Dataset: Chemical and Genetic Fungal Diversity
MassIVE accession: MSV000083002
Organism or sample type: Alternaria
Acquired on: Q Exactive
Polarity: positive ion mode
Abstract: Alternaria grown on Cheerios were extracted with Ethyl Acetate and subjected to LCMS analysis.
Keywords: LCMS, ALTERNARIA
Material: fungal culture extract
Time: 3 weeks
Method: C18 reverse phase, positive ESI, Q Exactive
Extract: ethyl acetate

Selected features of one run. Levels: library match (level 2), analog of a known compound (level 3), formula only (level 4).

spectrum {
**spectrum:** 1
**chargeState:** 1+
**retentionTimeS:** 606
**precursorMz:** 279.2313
279.229 [28] [precursor]
261.222 [5] [C18H29O+ (loss of H2O)]
173.132 [10]
159.116 [5]
149.132 [11] [C11H17+]
149.023 [17]
140.034 [27]
137.132 [13] [C10H17+]
135.116 [9] [C10H15+]
133.101 [5] [C10H13+]
123.117 [29] [C9H15+]
121.101 [16]
109.101 [46] [C8H13+]
107.085 [13] [C8H11+]
99.080 [5] [C6H11O+]
95.085 [87] [C7H11+]
93.070 [12] [C7H9+]
83.085 [8] [C6H11+]
81.070 [100] [C6H9+]
69.070 [13] [C5H9+]
67.054 [73] [C5H7+]
55.055 [9] [C4H7+]
}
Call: Composition C18H31O2+; not identified further. Likely class: Fatty Acyls. Estimated probability 1.00.

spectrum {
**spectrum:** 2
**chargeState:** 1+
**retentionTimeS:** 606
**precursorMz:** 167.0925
167.092 [13] [precursor]
150.102 [7]
126.085 [4]
125.082 [100] [C5H9N4+ (loss of C2H2O)]
124.087 [31] [C6H10N3+ (loss of HNCO)]
109.076 [6] [C6H9N2+ (loss of CH2N2O)]
83.060 [5] [C4H7N2+ (loss of C3H4N2O)]
59.061 [4] [C2H7N2+]
}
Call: Ion C7H11N4O+, likely [M+H]+ of C7H10N4O; structure open. Likely class: Organonitrogen compounds. Estimated probability 0.93.
Possible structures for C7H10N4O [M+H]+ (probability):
CC(=O)Nc1nc(C)nc(C)n1 (in silico): 0.06
CC(=O)Nc1nnc(C)c(C)n1 (in silico): 0.05
N-[6-(methylamino)pyrimidin-4-yl]acetamide, CNc1cc(NC(C)=O)ncn1: 0.04
none of these: 0.85

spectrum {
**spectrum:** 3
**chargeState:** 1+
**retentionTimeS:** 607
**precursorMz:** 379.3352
379.335 [25] [precursor]
309.257 [5] [C23H33+ (loss of C5H10)]
253.195 [9] [C19H25+]
199.148 [6] [C15H19+]
173.132 [5] [C13H17+]
159.117 [18] [C12H15+]
157.101 [6] [C12H13+]
147.117 [7] [C11H15+]
145.101 [17] [C11H13+]
133.101 [7] [C10H13+]
131.085 [5] [C10H11+]
125.132 [13] [C9H17+]
123.117 [6] [C9H15+]
121.101 [6]
109.101 [7] [C8H13+]
107.085 [8] [C8H11+]
95.085 [11] [C7H11+]
83.085 [30] [C6H11+]
81.070 [11] [C6H9+]
69.070 [100] [C5H9+]
67.054 [5] [C5H7+]
57.070 [19] [C4H9+]
}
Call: Composition C28H43+; not identified further. Likely class: Steroids and steroid derivatives. Estimated probability 1.00.
Possible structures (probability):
Ergosterol, CC(C)C(C)C=CC(C)C1CCC2C3=CC=C4CC(O)CCC4(C)C3CCC21C as [M+H-H2O]+: 0.26
CC(C)C(C)C=CC(C)C1CCC2C3C(O)C=C4CC(O)CCC4(C)C3CCC12C as [M+H-2H2O]+: 0.08
CC1=C(C=CC2=CCCC3(C)C2CCC3C(C)C=CC(C)C(C)C)CC(O)CC1 as [M+H-H2O]+: 0.04
ergosta-7,22-diene-3beta,6beta-diol, CC(C)C(C)C=CC(C)C1CCC2C3=CC(O)C4CC(O)CCC4(C)C3CCC21C as [M+H-2H2O]+: 0.03
none of these: 0.59

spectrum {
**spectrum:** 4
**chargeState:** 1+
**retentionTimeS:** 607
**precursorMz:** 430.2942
430.294 [13] [precursor]
413.288 [14]
412.284 [78] [C26H38NO3+ (loss of H2O)]
394.273 [17] [C26H36NO2+ (loss of 2 H2O)]
358.237 [12] [C22H32NO3+ (loss of C4H8O)]
340.227 [11] [C22H30NO2+ (loss of C4H10O2)]
316.226 [7] [C20H30NO2+]
215.111 [6]
214.107 [100] [C10H16NO4+]
207.101 [9]
196.133 [6] [C11H18NO2+]
196.096 [7] [C10H14NO3+]
193.086 [7]
182.117 [25] [C10H16NO2+]
170.117 [27] [C9H16NO2+]
167.070 [51]
163.148 [6] [C12H19+]
161.132 [9] [C12H17+]
151.075 [10]
85.101 [5]
71.085 [8]
57.070 [10] [C4H9+]
}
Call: C26H39NO4, [M+H]+: CCC(C)c1c(O)c(C(=O)C2C3C(C)CC(C)CC3C=CC2C2(C)OC2C)c(O)n1C or an isomer (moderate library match).

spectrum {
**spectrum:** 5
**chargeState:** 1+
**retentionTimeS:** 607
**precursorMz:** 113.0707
113.071 [7] [precursor]
96.081 [4]
83.060 [100] [C4H7N2+ (loss of CH2O)]
70.065 [4] [C4H8N+ (loss of HNCO)]
69.033 [8] [C4H5O+ (loss of CH4N2)]
54.034 [11] [C3H4N+ (loss of C2H5NO)]
}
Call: Composition C5H9N2O+; not identified further. Estimated probability 1.00.

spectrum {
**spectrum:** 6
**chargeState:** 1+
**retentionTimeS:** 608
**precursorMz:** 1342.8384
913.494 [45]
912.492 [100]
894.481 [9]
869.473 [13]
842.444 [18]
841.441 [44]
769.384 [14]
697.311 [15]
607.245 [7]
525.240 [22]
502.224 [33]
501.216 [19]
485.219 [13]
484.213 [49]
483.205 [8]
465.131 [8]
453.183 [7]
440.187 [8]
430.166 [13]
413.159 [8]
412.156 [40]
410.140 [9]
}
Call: Not annotated.

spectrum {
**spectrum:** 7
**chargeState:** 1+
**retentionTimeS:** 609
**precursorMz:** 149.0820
149.082 [85] [precursor]
140.081 [9]
122.071 [20] [C6H8N3+ (loss of HCN)]
110.083 [4]
109.076 [6] [C6H9N2+ (loss of CN2)]
108.068 [24] [C6H8N2+•]
108.055 [6] [C5H6N3+ (loss of C2H3N)]
107.060 [23] [C6H7N2+ (loss of CH2N2)]
105.033 [8]
69.990 [4]
68.050 [6] [C4H6N+ (loss of C3H3N3)]
67.029 [100] [C3H3N2+ (loss of C4H6N2)]
66.034 [5] [C4H4N+ (loss of C3H5N3)]
}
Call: Composition C7H9N4+; not identified further. Estimated probability 1.00.

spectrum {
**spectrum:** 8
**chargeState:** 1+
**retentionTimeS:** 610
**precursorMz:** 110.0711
110.071 [100] [precursor]
94.065 [1]
93.045 [2] [C5H5N2+ (loss of NH3)]
84.080 [1]
83.060 [4] [C4H7N2+ (loss of HCN)]
82.065 [1]
81.045 [1] [C4H5N2+ (loss of CH3N)]
70.065 [8] [C4H8N+ (loss of CN2)]
70.008 [1]
69.045 [15] [C3H5N2+ (loss of C2H3N)]
68.049 [8] [C4H6N+ (loss of CH2N2)]
56.050 [1] [C3H6N+ (loss of C2H2N2)]
}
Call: Composition C5H8N3+; not identified further. Estimated probability 1.00.

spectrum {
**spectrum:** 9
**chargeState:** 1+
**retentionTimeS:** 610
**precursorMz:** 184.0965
184.096 [100] [precursor]
167.070 [24] [C9H11O3+ (loss of NH3)]
166.085 [13] [C9H12NO2+ (loss of H2O)]
165.091 [7]
157.086 [6] [C8H13O3+ (loss of HCN)]
142.086 [6] [C7H12NO2+ (loss of C2H2O)]
142.050 [6] [C6H8NO3+ (loss of C3H6)]
141.983 [18]
139.075 [46] [C8H11O2+ (loss of CH3NO)]
125.060 [39] [C7H9O2+ (loss of C2H5NO)]
124.076 [4] [C7H10NO+ (loss of C2H4O2)]
123.044 [8] [C7H7O2+ (loss of C2H7NO)]
121.101 [4]
121.065 [5] [C8H9O+ (loss of CH5NO2)]
120.965 [5]
117.979 [5]
116.972 [5]
111.044 [7] [C6H7O2+ (loss of C3H7NO)]
101.035 [8]
97.065 [7] [C6H9O+ (loss of C3H5NO2)]
81.070 [6] [C6H9+]
72.081 [5] [C4H10N+]
}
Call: Composition C9H14NO3+; not identified further. Estimated probability 0.99.

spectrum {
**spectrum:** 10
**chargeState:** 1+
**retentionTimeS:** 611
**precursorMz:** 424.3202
424.320 [71] [precursor]
407.313 [5]
406.310 [30] [C28H40NO+ (loss of H2O)]
396.325 [4] [C27H42NO+ (loss of CO)]
314.212 [8] [C20H28NO2+]
234.184 [6] [C15H24NO+]
221.173 [10]
220.169 [100] [C14H22NO+]
187.148 [13] [C14H19+]
177.163 [5] [C13H21+]
173.132 [5] [C13H17+]
147.117 [4] [C11H15+]
133.101 [6] [C10H13+]
121.101 [7]
119.085 [6] [C9H11+]
109.101 [6] [C8H13+]
107.085 [5] [C8H11+]
95.085 [6] [C7H11+]
86.096 [12] [C5H12N+]
83.085 [5] [C6H11+]
81.070 [42] [C6H9+]
69.070 [8] [C5H9+]
}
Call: Composition C28H42NO2+; not identified further. Estimated probability 0.93.

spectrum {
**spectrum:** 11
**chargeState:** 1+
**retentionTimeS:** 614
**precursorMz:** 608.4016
608.401 [20] [precursor]
481.301 [40] [C24H41N4O6+]
465.132 [11]
453.306 [62] [C23H41N4O5+]
368.254 [13] [C19H34N3O4+]
340.223 [12] [C17H30N3O4+]
283.164 [9] [C14H23N2O4+]
277.215 [10] [C18H29O2+]
271.165 [16] [C13H23N2O4+]
212.128 [10] [C11H18NO3+]
194.117 [100] [C11H16NO2+]
179.143 [8] [C12H19O+]
175.107 [16] [C7H15N2O3+]
157.097 [42] [C7H13N2O2+]
114.055 [33] [C5H8NO2+]
109.101 [14] [C8H13+]
100.112 [17] [C6H14N+]
95.086 [8] [C7H11+]
86.060 [11] [C4H8NO+]
81.070 [9] [C6H9+]
71.085 [12] [C5H11+]
58.065 [22] [C3H8N+]
}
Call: Ion C31H54N5O7+, likely [M+H]+ of C31H53N5O7; structure open. Likely class: Peptidomimetics. Estimated probability 0.99.
Possible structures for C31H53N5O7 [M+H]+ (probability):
CCC(C)C1NC(=O)C2CCCN2C(=O)C(C(C)CC)OC(=O)CCNC(=O)C(C)N(C)C(=O)C(C(C)CC)N(C)C1=O: 0.10
CCC(C)C1N=C(O)C2CCCN2C(=O)C(CC(C)C)OC(=O)CCN=C(O)C(C)N(C)C(=O)C(C(C)CC)N(C)C1=O: 0.06
none of these: 0.84

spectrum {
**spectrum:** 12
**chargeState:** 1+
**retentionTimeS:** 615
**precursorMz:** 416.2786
399.272 [17]
398.268 [100] [C25H36NO3+ (loss of H2O)]
380.258 [19] [C25H34NO2+ (loss of 2 H2O)]
375.115 [14]
374.123 [13]
347.142 [23]
344.221 [14] [C21H30NO3+ (loss of C4H8O)]
326.211 [15] [C21H28NO2+ (loss of C4H10O2)]
214.107 [27] [C10H16NO4+]
200.091 [87] [C9H14NO4+]
191.106 [24] [C12H15O2+]
182.117 [11] [C10H16NO2+]
170.117 [10] [C9H16NO2+]
168.102 [26] [C9H14NO2+]
163.148 [11] [C12H19+]
161.132 [16] [C12H17+]
156.102 [31] [C8H14NO2+]
151.075 [80] [C9H11O2+]
150.067 [24] [C9H10O2+•]
134.096 [11] [C9H12N+]
119.085 [23] [C9H11+]
58.065 [24] [C3H8N+]
}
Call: Ion C25H38NO4+, likely [M+H]+ of C25H37NO4; structure open. Estimated probability 0.94.
Possible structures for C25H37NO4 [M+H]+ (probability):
CC1CC(C)C2C(C=CC(C3(C)OC3C)C2C(=O)C2=C(O)C(C(C)C)N(C)C2=O)C1: 0.36
none of these: 0.64

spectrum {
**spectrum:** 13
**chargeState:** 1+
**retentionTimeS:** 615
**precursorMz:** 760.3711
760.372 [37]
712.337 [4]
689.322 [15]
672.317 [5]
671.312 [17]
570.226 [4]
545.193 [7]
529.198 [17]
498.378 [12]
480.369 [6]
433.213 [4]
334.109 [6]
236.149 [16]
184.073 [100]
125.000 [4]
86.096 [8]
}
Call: Unknown.

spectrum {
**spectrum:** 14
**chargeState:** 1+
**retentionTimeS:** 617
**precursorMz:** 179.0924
179.093 [30] [precursor]
161.082 [4] [C8H9N4+ (loss of H2O)]
161.060 [5]
138.102 [7]
138.066 [7] [C6H8N3O+ (loss of C2H3N)]
138.055 [6]
137.082 [100] [C6H9N4+ (loss of C2H2O)]
137.061 [4]
136.087 [6] [C7H10N3+ (loss of HNCO)]
133.065 [4]
120.055 [5] [C6H6N3+ (loss of C2H5NO)]
120.044 [15] [C7H6NO+ (loss of CH5N3)]
119.049 [7]
110.071 [8] [C5H8N3+ (loss of C3H3NO)]
97.039 [15] [C4H5N2O+ (loss of C4H6N2)]
96.055 [8] [C4H6N3+ (loss of C4H5NO)]
95.060 [19] [C5H7N2+ (loss of C3H4N2O)]
88.021 [4]
56.013 [10] [C2H2NO+]
}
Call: Composition C8H11N4O+; not identified further. Estimated probability 0.97.

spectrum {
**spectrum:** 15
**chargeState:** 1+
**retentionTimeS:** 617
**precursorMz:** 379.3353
379.335 [27] [precursor]
309.257 [6] [C23H33+ (loss of C5H10)]
253.194 [10] [C19H25+]
213.164 [7] [C16H21+]
199.148 [6] [C15H19+]
187.148 [6] [C14H19+]
159.117 [19] [C12H15+]
149.132 [6] [C11H17+]
147.116 [9] [C11H15+]
145.101 [19] [C11H13+]
143.085 [6] [C11H11+]
133.101 [8] [C10H13+]
125.132 [15] [C9H17+]
123.116 [5] [C9H15+]
121.101 [7]
109.101 [9] [C8H13+]
107.085 [7] [C8H11+]
95.085 [11] [C7H11+]
83.085 [30] [C6H11+]
81.070 [13] [C6H9+]
69.070 [100] [C5H9+]
57.070 [20] [C4H9+]
}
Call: Composition C28H43+; not identified further. Likely class: Steroids and steroid derivatives. Estimated probability 1.00.
Possible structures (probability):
Ergosterol, CC(C)C(C)C=CC(C)C1CCC2C3=CC=C4CC(O)CCC4(C)C3CCC21C as [M+H-H2O]+: 0.26
CC(C)C(C)C=CC(C)C1CCC2C3C(O)C=C4CC(O)CCC4(C)C3CCC12C as [M+H-2H2O]+: 0.08
CC1=C(C=CC2=CCCC3(C)C2CCC3C(C)C=CC(C)C(C)C)CC(O)CC1 as [M+H-H2O]+: 0.04
ergosta-7,22-diene-3beta,6beta-diol, CC(C)C(C)C=CC(C)C1CCC2C3=CC(O)C4CC(O)CCC4(C)C3CCC21C as [M+H-2H2O]+: 0.03
none of these: 0.59

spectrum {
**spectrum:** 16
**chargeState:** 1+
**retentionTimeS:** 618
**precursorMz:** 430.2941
430.294 [13] [precursor]
413.287 [16]
412.284 [81] [C26H38NO3+ (loss of H2O)]
394.273 [18] [C26H36NO2+ (loss of 2 H2O)]
388.284 [5] [C24H38NO3+ (loss of C2H2O)]
384.289 [5] [C25H38NO2+ (loss of CH2O2)]
358.237 [12] [C22H32NO3+ (loss of C4H8O)]
355.213 [4]
340.226 [10] [C22H30NO2+ (loss of C4H10O2)]
316.226 [7] [C20H30NO2+]
243.174 [4] [C17H23O+]
225.163 [5] [C17H21+]
217.195 [5] [C16H25+]
215.110 [6]
214.107 [100] [C10H16NO4+]
213.164 [5] [C16H21+]
196.133 [6] [C11H18NO2+]
196.096 [7] [C10H14NO3+]
182.117 [25] [C10H16NO2+]
170.117 [29] [C9H16NO2+]
163.148 [6] [C12H19+]
161.132 [10] [C12H17+]
}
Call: C26H39NO4, [M+H]+, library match (level 2). SMILES CCC(C)c1c(O)c(C(=O)C2C3C(C)CC(C)CC3C=CC2C2(C)OC2C)c(O)n1C

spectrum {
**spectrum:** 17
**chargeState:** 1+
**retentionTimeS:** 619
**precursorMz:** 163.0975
163.097 [93] [precursor]
140.082 [24]
136.087 [30] [C7H10N3+ (loss of HCN)]
123.079 [51] [C6H9N3+•]
123.055 [4]
123.045 [4]
122.071 [100] [C6H8N3+ (loss of C2H3N)]
121.064 [9]
95.060 [10] [C5H7N2+ (loss of C3H4N2)]
82.052 [54]
81.045 [52] [C4H5N2+ (loss of C4H6N2)]
54.034 [45] [C3H4N+]
}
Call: Composition C8H11N4+; not identified further. Estimated probability 1.00.

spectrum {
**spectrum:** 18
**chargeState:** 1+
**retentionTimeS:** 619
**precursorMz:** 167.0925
167.092 [14] [precursor]
150.102 [9]
126.102 [4]
125.082 [100] [C5H9N4+ (loss of C2H2O)]
124.087 [20] [C6H10N3+ (loss of HNCO)]
109.076 [8] [C6H9N2+ (loss of CH2N2O)]
83.060 [5] [C4H7N2+ (loss of C3H4N2O)]
}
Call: Ion C7H11N4O+, likely [M+H]+ of C7H10N4O; structure open. Likely class: Organonitrogen compounds. Estimated probability 0.94.
Possible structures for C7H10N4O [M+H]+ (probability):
CC(=O)Nc1nc(C)nc(C)n1 (in silico): 0.06
CC(=O)Nc1nnc(C)c(C)n1 (in silico): 0.05
N-[6-(methylamino)pyrimidin-4-yl]acetamide, CNc1cc(NC(C)=O)ncn1: 0.04
none of these: 0.85

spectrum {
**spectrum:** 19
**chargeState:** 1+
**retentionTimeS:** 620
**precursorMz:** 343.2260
343.226 [20] [precursor]
325.215 [6] [C22H29O2+ (loss of H2O)]
311.199 [6]
293.189 [6] [C21H25O+ (loss of CH6O2)]
283.205 [6] [C20H27O+ (loss of C2H4O2)]
261.148 [7] [C16H21O3+ (loss of C6H10)]
235.132 [5] [C14H19O3+]
229.122 [6] [C15H17O2+]
189.163 [10] [C14H21+]
187.148 [9] [C14H19+]
157.101 [5] [C12H13+]
155.070 [13] [C8H11O3+]
147.116 [12] [C11H15+]
145.101 [13] [C11H13+]
133.101 [8] [C10H13+]
123.044 [22] [C7H7O2+]
110.105 [6]
109.101 [100] [C8H13+]
107.085 [8] [C8H11+]
95.049 [21] [C6H7O+]
81.070 [8] [C6H9+]
67.054 [15] [C5H7+]
}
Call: Composition C22H31O3+; not identified further. Likely class: Prenol lipids. Estimated probability 1.00.

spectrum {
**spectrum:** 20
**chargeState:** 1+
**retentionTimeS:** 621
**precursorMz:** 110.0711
110.071 [100] [precursor]
94.065 [2]
93.044 [2] [C5H5N2+ (loss of NH3)]
84.081 [1]
83.060 [4] [C4H7N2+ (loss of HCN)]
82.065 [1]
81.045 [1] [C4H5N2+ (loss of CH3N)]
70.065 [8] [C4H8N+ (loss of CN2)]
69.045 [16] [C3H5N2+ (loss of C2H3N)]
68.049 [9] [C4H6N+ (loss of CH2N2)]
67.054 [1]
56.050 [1] [C3H6N+ (loss of C2H2N2)]
}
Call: Composition C5H8N3+; not identified further. Estimated probability 1.00.

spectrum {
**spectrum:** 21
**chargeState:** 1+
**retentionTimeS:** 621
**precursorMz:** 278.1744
278.174 [100] [precursor]
208.096 [5] [C11H14NO3+ (loss of C5H10)]
182.081 [3] [C9H12NO3+ (loss of C7H12)]
168.065 [3] [C8H10NO3+]
154.049 [5] [C7H8NO3+]
149.023 [3] [C8H5O3+]
147.116 [2] [C11H15+]
140.034 [18] [C6H6NO3+]
137.132 [3] [C10H17+]
135.117 [3] [C10H15+]
123.117 [5] [C9H15+]
121.101 [3]
119.085 [2] [C9H11+]
109.101 [10] [C8H13+]
107.086 [3] [C8H11+]
97.101 [4] [C7H13+]
95.085 [17] [C7H11+]
93.070 [3] [C7H9+]
81.070 [16] [C6H9+]
69.070 [3] [C5H9+]
67.054 [12] [C5H7+]
55.054 [2] [C4H7+]
}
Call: Ion C16H24NO3+, likely [M+H]+ of C16H23NO3; structure open. Estimated probability 0.98.
Possible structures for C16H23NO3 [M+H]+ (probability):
Cordypyridone B, C=CC1(C)CC(C)CC(C)C1c1c(O)ccn(O)c1=O: 0.18
CC1CC(C)C2c3c(ccn(O)c3=O)OC(C)C2(C)C1: 0.08
Asperpyridone A, COn1ccc2c(c1=O)C1C(C)CC(C)CC1C(C)O2: 0.04
Hypocrellutin A, CC1CC(C)C2c3c(ccn(O)c3=O)OC(C)(C1)C2C: 0.04
Methyl pyridoxatin, C=CC1CC(C)CC(C)C1c1c(O)ccn(OC)c1=O: 0.03
none of these: 0.63

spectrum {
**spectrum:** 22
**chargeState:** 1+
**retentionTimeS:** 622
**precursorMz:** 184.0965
184.096 [100] [precursor]
167.106 [4]
167.070 [25] [C9H11O3+ (loss of NH3)]
166.086 [10] [C9H12NO2+ (loss of H2O)]
165.091 [5]
157.085 [6] [C8H13O3+ (loss of HCN)]
142.086 [5] [C7H12NO2+ (loss of C2H2O)]
142.050 [5] [C6H8NO3+ (loss of C3H6)]
141.983 [11]
139.075 [40] [C8H11O2+ (loss of CH3NO)]
125.060 [33] [C7H9O2+ (loss of C2H5NO)]
123.044 [8] [C7H7O2+ (loss of C2H7NO)]
121.101 [6]
121.065 [5] [C8H9O+ (loss of CH5NO2)]
118.967 [4]
116.972 [4]
111.044 [6] [C6H7O2+ (loss of C3H7NO)]
101.034 [9]
97.065 [7] [C6H9O+ (loss of C3H5NO2)]
93.070 [5] [C7H9+ (loss of C2H5NO3)]
81.070 [7] [C6H9+]
72.081 [4] [C4H10N+]
}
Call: Composition C9H14NO3+; not identified further. Estimated probability 0.99.

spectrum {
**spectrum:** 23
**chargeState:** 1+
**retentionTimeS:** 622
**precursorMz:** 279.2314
279.231 [33] [precursor]
261.221 [5] [C18H29O+ (loss of H2O)]
173.132 [6]
149.133 [4] [C11H17+]
149.023 [5]
147.117 [5] [C11H15+]
140.034 [6]
137.132 [17] [C10H17+]
135.117 [7] [C10H15+]
133.101 [5] [C10H13+]
123.117 [35] [C9H15+]
121.101 [8]
109.101 [57] [C8H13+]
107.085 [7] [C8H11+]
97.101 [6] [C7H13+]
95.085 [88] [C7H11+]
93.070 [7] [C7H9+]
83.085 [6] [C6H11+]
81.070 [100] [C6H9+]
69.070 [10] [C5H9+]
67.054 [73] [C5H7+]
55.054 [6] [C4H7+]
}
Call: Composition C18H31O2+; not identified further. Likely class: Fatty Acyls. Estimated probability 1.00.

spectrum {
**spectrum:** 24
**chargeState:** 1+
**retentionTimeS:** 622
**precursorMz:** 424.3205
424.320 [73] [precursor]
407.313 [7]
406.310 [34] [C28H40NO+ (loss of H2O)]
396.324 [5]
328.225 [5]
314.210 [9] [C20H28NO2+]
302.211 [4] [C19H28NO2+]
293.227 [6]
234.185 [7] [C15H24NO+]
221.172 [9]
220.169 [100] [C14H22NO+]
187.148 [13] [C14H19+]
177.164 [5] [C13H21+]
173.132 [5] [C13H17+]
121.101 [6]
119.085 [6] [C9H11+]
109.101 [5] [C8H13+]
107.085 [5] [C8H11+]
95.085 [5] [C7H11+]
86.096 [12] [C5H12N+]
81.070 [35] [C6H9+]
69.070 [8] [C5H9+]
}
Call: Composition C28H42NO2+; not identified further. Estimated probability 0.93.

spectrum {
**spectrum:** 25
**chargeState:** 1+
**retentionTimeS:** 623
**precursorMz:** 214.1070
214.107 [72] [precursor]
196.096 [5] [C10H14NO3+ (loss of H2O)]
173.100 [5]
173.083 [6]
172.097 [100] [C8H14NO3+ (loss of C2H2O)]
88.076 [4] [C4H10NO+]
86.096 [5] [C5H12N+]
85.065 [7] [C5H9O+]
57.070 [11] [C4H9+]
}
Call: Composition C10H16NO4+; not identified further. Estimated probability 1.00.
